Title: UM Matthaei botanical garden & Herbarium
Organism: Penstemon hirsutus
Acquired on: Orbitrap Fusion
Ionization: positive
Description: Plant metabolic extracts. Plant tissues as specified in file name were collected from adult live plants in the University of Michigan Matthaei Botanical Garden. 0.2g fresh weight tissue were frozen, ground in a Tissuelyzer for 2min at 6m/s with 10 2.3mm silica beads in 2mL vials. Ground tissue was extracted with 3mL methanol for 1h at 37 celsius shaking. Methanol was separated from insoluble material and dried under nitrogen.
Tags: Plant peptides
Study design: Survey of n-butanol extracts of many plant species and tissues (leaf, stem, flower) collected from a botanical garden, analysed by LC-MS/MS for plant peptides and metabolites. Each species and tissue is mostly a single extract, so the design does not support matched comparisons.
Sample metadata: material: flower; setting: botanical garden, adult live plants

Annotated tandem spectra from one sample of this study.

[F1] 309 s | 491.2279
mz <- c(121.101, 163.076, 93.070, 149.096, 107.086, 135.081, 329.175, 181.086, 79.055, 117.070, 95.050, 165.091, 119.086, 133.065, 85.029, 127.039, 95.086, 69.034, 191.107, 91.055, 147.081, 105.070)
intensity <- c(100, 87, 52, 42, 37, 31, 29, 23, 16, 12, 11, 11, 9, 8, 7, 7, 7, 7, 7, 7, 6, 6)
ann <- c("C9H13+", "C10H11O2+", "C7H9+", "C10H13O+", "C8H11+", "C9H11O+", "C20H25O4+", "C10H13O3+", "C6H7+", "C9H9+", "C6H7O+", "C10H13O2+", "C9H11+", "C9H9O+", "C4H5O2+", "C6H7O3+", "C7H11+", "C4H5O+", "C12H15O2+", "C7H7+", "C10H11O+", "C8H9+")
Result: The ion is C26H35O9+.

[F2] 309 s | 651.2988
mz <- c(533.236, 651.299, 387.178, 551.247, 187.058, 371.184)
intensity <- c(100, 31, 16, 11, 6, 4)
ann <- c(NA, "precursor", "C20H28NaO6+", NA, "C6H12NaO5+", "C20H28NaO5+")
Result: C31H48NaO13+; most likely C31H48O13 as [M+Na]+. No structure assigned.

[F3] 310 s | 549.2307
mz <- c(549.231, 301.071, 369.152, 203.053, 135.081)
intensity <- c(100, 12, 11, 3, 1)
ann <- c("precursor", "C16H13O6+", "C16H26NaO8+", "C6H12NaO6+", "C9H11O+")
Result: C26H38NaO11+; most likely C26H38O11 as [M+Na]+. No structure assigned. Likely class: Prenol lipids.
Possible structures for C26H38O11 [M+Na]+ (probability): 0.10 CC(=CCOC1OC(CO)C(O)C(O)C1O)CCC=C(C)C(=O)OC1CC(C)C2C(O)OC=C(C=O)C12 (in silico); 0.05 CC(=CCO)CCC=C(C)C(=O)OC1CC(C)C2C(OC3OC(CO)C(O)C(O)C3O)OC=C(C=O)C12; 0.85 not listed

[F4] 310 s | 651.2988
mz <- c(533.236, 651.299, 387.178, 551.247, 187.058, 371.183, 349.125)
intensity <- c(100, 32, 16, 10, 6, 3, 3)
ann <- c(NA, "precursor", "C20H28NaO6+", NA, "C6H12NaO5+", NA, NA)
Result: C31H48NaO13+; most likely C31H48O13 as [M+Na]+. No structure assigned.

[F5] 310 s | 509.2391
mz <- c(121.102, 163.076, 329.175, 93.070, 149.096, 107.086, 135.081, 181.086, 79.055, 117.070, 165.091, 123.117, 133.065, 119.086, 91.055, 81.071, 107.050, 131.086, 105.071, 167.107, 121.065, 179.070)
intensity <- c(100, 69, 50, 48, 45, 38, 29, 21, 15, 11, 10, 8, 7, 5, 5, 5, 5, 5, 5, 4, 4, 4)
ann <- c("C9H13+", "C10H11O2+", "C20H25O4+", "C7H9+", "C10H13O+", "C8H11+", "C9H11O+", "C10H13O3+", "C6H7+", "C9H9+", "C10H13O2+", "C9H15+", "C9H9O+", "C9H11+", "C7H7+", "C6H9+", "C7H7O+", "C10H11+", "C8H9+", "C10H15O2+", "C8H9O+", NA)
Result: The ion is C26H37O10+.

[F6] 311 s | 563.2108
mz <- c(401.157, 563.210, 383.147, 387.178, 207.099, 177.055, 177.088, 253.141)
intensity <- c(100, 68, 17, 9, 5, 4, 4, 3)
ann <- c("C20H26NaO7+", "precursor", "C20H24NaO6+", "C20H28NaO6+", "C10H16NaO3+", NA, NA, NA)
Result: The ion is C26H36NaO12+.

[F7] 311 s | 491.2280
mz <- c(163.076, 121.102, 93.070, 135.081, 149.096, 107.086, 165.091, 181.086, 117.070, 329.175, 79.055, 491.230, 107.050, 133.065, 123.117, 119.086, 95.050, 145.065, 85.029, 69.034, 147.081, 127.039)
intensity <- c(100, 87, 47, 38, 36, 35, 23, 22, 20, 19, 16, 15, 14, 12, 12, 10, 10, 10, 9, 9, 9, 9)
ann <- c("C10H11O2+", "C9H13+", "C7H9+", "C9H11O+", "C10H13O+", "C8H11+", "C10H13O2+", "C10H13O3+", "C9H9+", "C20H25O4+", "C6H7+", "precursor", "C7H7O+", "C9H9O+", "C9H15+", "C9H11+", "C6H7O+", "C10H9O+", "C4H5O2+", "C4H5O+", "C10H11O+", "C6H7O3+")
Result: The ion is C26H35O9+.

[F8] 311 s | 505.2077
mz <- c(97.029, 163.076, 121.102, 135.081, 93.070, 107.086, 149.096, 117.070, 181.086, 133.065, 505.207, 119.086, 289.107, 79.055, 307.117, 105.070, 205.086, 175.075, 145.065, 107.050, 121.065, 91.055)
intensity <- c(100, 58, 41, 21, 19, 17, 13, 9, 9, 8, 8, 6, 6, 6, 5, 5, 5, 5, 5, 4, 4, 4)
ann <- c("C5H5O2+", "C10H11O2+", "C9H13+", "C9H11O+", "C7H9+", "C8H11+", "C10H13O+", "C9H9+", "C10H13O3+", "C9H9O+", "precursor", "C9H11+", "C16H17O5+", "C6H7+", "C16H19O6+", "C8H9+", "C12H13O3+", "C11H11O2+", "C10H9O+", "C7H7O+", "C8H9O+", "C7H7+")
Result: The ion is C26H33O10+.

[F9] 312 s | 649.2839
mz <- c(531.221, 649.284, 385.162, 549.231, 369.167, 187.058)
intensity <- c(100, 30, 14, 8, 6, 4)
ann <- c(NA, "precursor", "C20H26NaO6+", "C26H38NaO11+", "C20H26NaO5+", "C6H12NaO5+")
Result: C31H46NaO13+; most likely C31H46O13 as [M+Na]+. No structure assigned.

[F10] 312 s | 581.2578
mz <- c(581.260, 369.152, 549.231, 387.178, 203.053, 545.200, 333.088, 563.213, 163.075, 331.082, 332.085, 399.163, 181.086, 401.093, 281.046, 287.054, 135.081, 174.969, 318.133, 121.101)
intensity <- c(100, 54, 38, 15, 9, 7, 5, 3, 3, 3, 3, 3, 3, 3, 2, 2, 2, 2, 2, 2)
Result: No annotation.

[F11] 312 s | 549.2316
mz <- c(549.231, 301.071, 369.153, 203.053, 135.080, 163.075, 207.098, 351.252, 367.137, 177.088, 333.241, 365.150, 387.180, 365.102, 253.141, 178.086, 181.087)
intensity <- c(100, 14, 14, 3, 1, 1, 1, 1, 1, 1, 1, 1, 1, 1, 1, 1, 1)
ann <- c("precursor", "C16H13O6+", "C16H26NaO8+", "C6H12NaO6+", "C9H11O+", "C10H11O2+", "C10H16NaO3+", NA, "C16H24NaO8+", "C9H14NaO2+", NA, NA, NA, NA, "C12H22NaO4+", NA, NA)
Result: C26H38NaO11+; most likely C26H38O11 as [M+Na]+. No structure assigned. Likely class: Prenol lipids.
Possible structures for C26H38O11 [M+Na]+ (probability): 0.10 CC(=CCOC1OC(CO)C(O)C(O)C1O)CCC=C(C)C(=O)OC1CC(C)C2C(O)OC=C(C=O)C12 (in silico); 0.05 CC(=CCO)CCC=C(C)C(=O)OC1CC(C)C2C(OC3OC(CO)C(O)C(O)C3O)OC=C(C=O)C12; 0.85 not listed

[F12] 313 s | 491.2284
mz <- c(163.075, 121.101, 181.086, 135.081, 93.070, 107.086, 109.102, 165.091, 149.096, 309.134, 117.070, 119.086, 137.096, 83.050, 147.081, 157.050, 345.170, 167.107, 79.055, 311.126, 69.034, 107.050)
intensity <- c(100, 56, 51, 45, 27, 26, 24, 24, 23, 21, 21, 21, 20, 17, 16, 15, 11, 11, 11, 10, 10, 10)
ann <- c("C10H11O2+", "C9H13+", "C10H13O3+", "C9H11O+", "C7H9+", "C8H11+", "C8H13+", "C10H13O2+", "C10H13O+", "C16H21O6+", "C9H9+", "C9H11+", "C9H13O+", "C5H7O+", "C10H11O+", "C7H9O4+", "C20H25O5+", "C10H15O2+", "C6H7+", NA, "C4H5O+", "C7H7O+")
Result: The ion is C26H35O9+.

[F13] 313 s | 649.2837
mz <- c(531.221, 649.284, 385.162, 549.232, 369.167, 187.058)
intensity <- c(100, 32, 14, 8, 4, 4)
ann <- c(NA, "precursor", "C20H26NaO6+", NA, "C20H26NaO5+", NA)
Result: C31H46NaO13+; most likely C31H46O13 as [M+Na]+. No structure assigned.

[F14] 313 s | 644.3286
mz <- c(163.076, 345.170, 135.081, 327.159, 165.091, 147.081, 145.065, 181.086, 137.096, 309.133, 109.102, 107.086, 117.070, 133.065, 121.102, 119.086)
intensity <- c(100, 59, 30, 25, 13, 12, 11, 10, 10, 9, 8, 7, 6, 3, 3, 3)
ann <- c("C10H11O2+", "C20H25O5+", "C9H11O+", "C20H23O4+", "C10H13O2+", "C10H11O+", "C10H9O+", "C10H13O3+", "C9H13O+", "C16H21O6+", "C8H13+", "C8H11+", "C9H9+", NA, NA, NA)
Result: C31H50NO13+; most likely C31H46O13 as [M+NH4]+. No structure assigned.

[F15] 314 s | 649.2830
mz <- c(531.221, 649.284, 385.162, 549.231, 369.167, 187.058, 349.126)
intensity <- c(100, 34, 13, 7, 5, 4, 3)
ann <- c(NA, "precursor", "C20H26NaO6+", "C26H38NaO11+", "C20H26NaO5+", "C6H12NaO5+", NA)
Result: C31H46NaO13+; most likely C31H46O13 as [M+Na]+. No structure assigned.

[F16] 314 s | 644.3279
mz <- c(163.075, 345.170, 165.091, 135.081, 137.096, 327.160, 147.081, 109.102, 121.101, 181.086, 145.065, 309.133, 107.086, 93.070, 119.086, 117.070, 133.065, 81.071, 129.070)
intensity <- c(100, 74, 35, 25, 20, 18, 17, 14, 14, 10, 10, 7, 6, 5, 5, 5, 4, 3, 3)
ann <- c("C10H11O2+", "C20H25O5+", "C10H13O2+", "C9H11O+", "C9H13O+", "C20H23O4+", "C10H11O+", "C8H13+", "C9H13+", "C10H13O3+", "C10H9O+", "C16H21O6+", "C8H11+", "C7H9+", "C9H11+", "C9H9+", NA, NA, NA)
Result: C31H50NO13+; most likely C31H46O13 as [M+NH4]+. No structure assigned.

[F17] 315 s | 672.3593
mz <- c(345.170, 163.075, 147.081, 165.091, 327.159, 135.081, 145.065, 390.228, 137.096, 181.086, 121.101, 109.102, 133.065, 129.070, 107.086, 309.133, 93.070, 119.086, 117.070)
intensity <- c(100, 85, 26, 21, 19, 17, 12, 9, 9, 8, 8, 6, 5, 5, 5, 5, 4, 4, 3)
ann <- c("C20H25O5+", "C10H11O2+", "C10H11O+", "C10H13O2+", "C20H23O4+", "C9H11O+", "C10H9O+", "C22H32NO5+", "C9H13O+", "C10H13O3+", "C9H13+", "C8H13+", "C9H9O+", "C10H9+", "C8H11+", "C16H21O6+", "C7H9+", NA, NA)
Result: C33H54NO13+; most likely C33H50O13 as [M+NH4]+. No structure assigned.

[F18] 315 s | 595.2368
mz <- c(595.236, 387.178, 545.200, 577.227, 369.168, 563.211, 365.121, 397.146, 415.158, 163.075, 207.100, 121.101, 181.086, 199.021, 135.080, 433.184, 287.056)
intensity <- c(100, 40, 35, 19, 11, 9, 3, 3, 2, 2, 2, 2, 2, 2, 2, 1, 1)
ann <- c("precursor", "C20H28NaO6+", NA, "C27H38NaO12+ loss of H2O", "C20H26NaO5+", "C26H36NaO12+ loss of CH4O", "C16H22NaO8+", "C17H26NaO9+", "C17H28NaO10+", "C10H11O2+", "C10H16NaO3+", "C9H13+", "C10H13O3+", NA, NA, NA, NA)
Result: C27H40NaO13+; most likely C27H40O13 as [M+Na]+. No structure assigned.

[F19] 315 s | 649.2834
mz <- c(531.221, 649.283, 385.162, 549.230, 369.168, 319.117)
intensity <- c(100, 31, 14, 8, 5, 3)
ann <- c(NA, "precursor", "C20H26NaO6+", "C26H38NaO11+", "C20H26NaO5+", NA)
Result: C31H46NaO13+; most likely C31H46O13 as [M+Na]+. No structure assigned.

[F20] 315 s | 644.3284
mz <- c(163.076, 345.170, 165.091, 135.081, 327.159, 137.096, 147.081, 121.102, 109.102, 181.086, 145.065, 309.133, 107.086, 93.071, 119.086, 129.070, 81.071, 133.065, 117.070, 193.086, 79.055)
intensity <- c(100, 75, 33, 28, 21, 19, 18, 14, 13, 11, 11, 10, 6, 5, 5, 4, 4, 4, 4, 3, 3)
ann <- c("C10H11O2+", "C20H25O5+", "C10H13O2+", "C9H11O+", "C20H23O4+", "C9H13O+", "C10H11O+", "C9H13+", "C8H13+", "C10H13O3+", "C10H9O+", "C16H21O6+", "C8H11+", "C7H9+", "C9H11+", NA, NA, NA, NA, NA, NA)
Result: C31H50NO13+; most likely C31H46O13 as [M+NH4]+. No structure assigned.

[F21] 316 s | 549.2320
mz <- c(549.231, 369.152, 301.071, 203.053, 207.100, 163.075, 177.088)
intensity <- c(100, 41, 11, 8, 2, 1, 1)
ann <- c("precursor", "C16H26NaO8+", "C16H13O6+", "C6H12NaO6+", "C10H16NaO3+", NA, NA)
Result: C26H38NaO11+; most likely C26H38O11 as [M+Na]+. No structure assigned. Likely class: Prenol lipids.
Possible structures for C26H38O11 [M+Na]+ (probability): 0.10 CC(=CCOC1OC(CO)C(O)C(O)C1O)CCC=C(C)C(=O)OC1CC(C)C2C(O)OC=C(C=O)C12 (in silico); 0.05 CC(=CCO)CCC=C(C)C(=O)OC1CC(C)C2C(OC3OC(CO)C(O)C(O)C3O)OC=C(C=O)C12; 0.85 not listed

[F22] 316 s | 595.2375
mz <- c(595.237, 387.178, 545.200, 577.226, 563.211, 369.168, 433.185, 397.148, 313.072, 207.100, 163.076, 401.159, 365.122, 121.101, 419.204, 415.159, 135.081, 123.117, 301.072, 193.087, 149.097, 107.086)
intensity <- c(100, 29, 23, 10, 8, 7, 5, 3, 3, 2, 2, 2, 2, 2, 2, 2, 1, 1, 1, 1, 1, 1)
ann <- c("precursor", "C20H28NaO6+", NA, "C27H38NaO12+ loss of H2O", "C26H36NaO12+ loss of CH4O", "C20H26NaO5+", NA, "C17H26NaO9+", "C17H13O6+", "C10H16NaO3+", "C10H11O2+", "C20H26NaO7+", NA, "C9H13+", "C21H32NaO7+", NA, "C9H11O+", "C9H15+", "C16H13O6+", NA, NA, NA)
Result: C27H40NaO13+; most likely C27H40O13 as [M+Na]+. No structure assigned.

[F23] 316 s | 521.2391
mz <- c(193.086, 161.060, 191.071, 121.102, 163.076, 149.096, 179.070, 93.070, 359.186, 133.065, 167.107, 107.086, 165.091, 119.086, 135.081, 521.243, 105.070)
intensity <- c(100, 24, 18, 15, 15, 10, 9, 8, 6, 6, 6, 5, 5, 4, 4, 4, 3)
ann <- c("C11H13O3+", "C10H9O2+", "C11H11O3+", "C9H13+", "C10H11O2+", "C10H13O+", "C10H11O3+", "C7H9+", "C21H27O5+", "C9H9O+", "C10H15O2+", "C8H11+", "C10H13O2+", "C9H11+", NA, "precursor", NA)
Result: The ion is C27H37O10+.

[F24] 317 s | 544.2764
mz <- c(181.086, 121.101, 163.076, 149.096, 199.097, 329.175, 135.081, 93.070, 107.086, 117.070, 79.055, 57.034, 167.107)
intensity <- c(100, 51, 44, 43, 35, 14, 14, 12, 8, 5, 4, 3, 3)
ann <- c("C10H13O3+", "C9H13+", "C10H11O2+", "C10H13O+", "C10H15O4+", NA, "C9H11O+", "C7H9+", "C8H11+", "C9H9+", "C6H7+", NA, NA)
Result: C26H42NO11+; most likely C26H38O11 as [M+NH4]+. No structure assigned. Likely class: Prenol lipids.

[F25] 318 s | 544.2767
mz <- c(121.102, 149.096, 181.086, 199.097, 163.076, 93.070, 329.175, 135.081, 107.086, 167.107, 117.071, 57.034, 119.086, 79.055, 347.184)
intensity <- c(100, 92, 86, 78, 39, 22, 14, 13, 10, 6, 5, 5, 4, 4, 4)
ann <- c("C9H13+", "C10H13O+", "C10H13O3+", "C10H15O4+", "C10H11O2+", "C7H9+", NA, "C9H11O+", "C8H11+", "C10H15O2+", "C9H9+", "C3H5O+", "C9H11+", "C6H7+", NA)
Result: C26H42NO11+; most likely C26H38O11 as [M+NH4]+. No structure assigned. Likely class: Prenol lipids.
